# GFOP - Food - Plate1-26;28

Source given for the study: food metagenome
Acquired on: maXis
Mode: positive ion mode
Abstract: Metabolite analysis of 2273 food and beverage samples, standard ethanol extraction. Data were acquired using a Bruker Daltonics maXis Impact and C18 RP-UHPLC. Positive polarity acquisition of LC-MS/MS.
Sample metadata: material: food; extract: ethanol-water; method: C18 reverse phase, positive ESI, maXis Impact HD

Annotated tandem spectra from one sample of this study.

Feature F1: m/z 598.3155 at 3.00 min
strong (>30%): 183.1477 230.1117 [C7H14N6O3+•] 256.1272 [C9H16N6O3+•] 341.2160 [C15H33O8+]
medium (5-30%): 70.0656 [C4H8N+] 184.1509 213.0854 231.1145 240.1687 257.1303 342.2186 369.2105 [C16H33O9+] 598.3151 [precursor]
Result: C26H44N7O9+; most likely C26H43N7O9 as [M+H]+. No structure assigned. Likely class: Polypeptides. (p = 0.97).
Possible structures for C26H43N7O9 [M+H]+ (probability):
  CCC(C)C(NC(=O)C1CCCN1C(=O)CNC(=O)C(N)C(C)O)C(=O)N1CCCC1C(=O)NC(CC(N)=O)C(=O)O (in silico), p=0.15
  none of these, p=0.85

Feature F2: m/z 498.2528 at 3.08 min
strong (>30%): 127.0857 [C6H11N2O+] 155.0803 231.0957 [C7H13N5O4+•] 244.1279 [C10H18N3O4+]
medium (5-30%): 70.0657 [C4H8N+] 147.0753 [C5H11N2O3+] 156.0836 232.0976 240.1694 [C12H22N3O2+]
weak (<5%): 130.0490 [C5H8NO3+]
Result: Ion formula C22H36N5O8+; adduct and structure open. Likely class: Polypeptides. (p = 0.97)

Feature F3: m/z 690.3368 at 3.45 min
strong (>30%): 217.1181 [C9H17N2O4+] 226.1152 318.1623 328.1617 346.1732 446.2338 456.2180 474.2283 690.3367 [precursor]
medium (5-30%): 155.0791 218.1213 245.1251 262.1508 [C9H20N5O4+] 274.1506 302.1454 329.1654 345.1882 373.1824 385.1824 403.1938 411.1973 428.2227 429.2114 447.2321 457.2211 475.2314 562.2795 672.3272 [C31H43FN9O7+ (loss of H2O)]
Result: Best formula C31H44FN9O8 as [M+H]+; not identified further.

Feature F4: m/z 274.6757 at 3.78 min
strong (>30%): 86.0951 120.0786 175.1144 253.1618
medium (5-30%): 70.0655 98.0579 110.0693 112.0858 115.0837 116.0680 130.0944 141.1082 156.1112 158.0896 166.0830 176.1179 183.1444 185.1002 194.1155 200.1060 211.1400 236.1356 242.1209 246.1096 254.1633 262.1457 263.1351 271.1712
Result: Unassigned.

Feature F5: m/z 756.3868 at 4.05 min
strong (>30%): 230.1092 263.1308 264.1364 [C11H15FN7+] 315.1385 414.2050 490.2271 [C32H29FN3O+] 491.2269 527.2857 753.3538
medium (5-30%): 159.0878 [C5H11N4O2+] 166.0789 [C10H11FO+•] 211.1400 [C6H19N4O4+] 213.1184 [C5H17N4O5+] 233.1220 234.1264 [C17H16N+] 245.1077 261.1172 [C7H15N7O4+•] 262.1230 298.1096 [C15H13FN5O+] 316.1427 326.1641 [C22H20N3+] 327.1673 [C11H24FN4O6+] 343.1898 360.1835 [C18H23FN5O2+] 415.2089 489.2258 754.3579 756.3920 [precursor]
Result: Formula only (level 4): C41H50FN7O6, [M+H]+.

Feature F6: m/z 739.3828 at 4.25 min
strong (>30%): 217.1274 245.1215 364.1766 527.2356
medium (5-30%): 136.0714 [C3H10N3O3+] 185.1597 213.1536 233.1220 246.1239 261.1159 267.1263 346.1662 365.1794 376.2120 [C22H26N5O+] 408.1812 528.2380 739.3817 [precursor]
weak (<5%): 120.0771 [C3H10N3O2+] 218.1306
Result: C39H48FN10O4+ fits the precursor and fragments; [M+H]+ of C39H47FN10O4. Structure not assigned.
